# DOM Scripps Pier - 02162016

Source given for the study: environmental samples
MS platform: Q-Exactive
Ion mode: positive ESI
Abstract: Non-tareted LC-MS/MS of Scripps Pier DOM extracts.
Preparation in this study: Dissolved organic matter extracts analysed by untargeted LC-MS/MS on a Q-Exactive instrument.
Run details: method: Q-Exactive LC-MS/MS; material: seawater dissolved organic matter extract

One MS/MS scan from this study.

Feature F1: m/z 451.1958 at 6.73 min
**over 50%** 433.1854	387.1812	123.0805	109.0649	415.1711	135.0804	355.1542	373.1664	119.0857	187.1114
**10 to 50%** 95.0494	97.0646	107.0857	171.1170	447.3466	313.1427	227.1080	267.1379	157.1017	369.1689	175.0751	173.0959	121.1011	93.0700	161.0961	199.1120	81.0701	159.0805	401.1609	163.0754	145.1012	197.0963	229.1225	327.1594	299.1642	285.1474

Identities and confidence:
F1 (451.1958): Ion formula probably C23H31O9+.
Peaks: 81.0701 C6H9+; 93.0700 C7H9+; 95.0494 C6H7O+; 97.0646 C6H9O+; 107.0857 C8H11+; 109.0649 C7H9O+; 119.0857 C9H11+; 121.1011 C9H13+; 123.0805 C8H11O+; 135.0804 C9H11O+; 145.1012 C11H13+; 157.1017 C12H13+; 159.0805 C11H11O+; 161.0961 C11H13O+; 163.0754 C10H11O2+; 171.1170 C13H15+; 173.0959 C12H13O+; 175.0751 C11H11O2+; 187.1114 C13H15O+; 197.0963 C14H13O+; 199.1120 C14H15O+; 229.1225 C15H17O2+; 267.1379 C18H19O2+; 299.1642 C19H23O3+; 313.1427 C19H21O4+; 327.1594 C20H23O4+; 355.1542 C21H23O5+ (loss of C2H8O4); 369.1689 C22H25O5+ (loss of CH6O4); 373.1664 C21H25O6+ (loss of C2H6O3); 387.1812 C22H27O6+ (loss of CH2O2 + H2O); 401.1609 C22H25O7+ (loss of CH6O2); 433.1854 C23H29O8+ (loss of H2O)
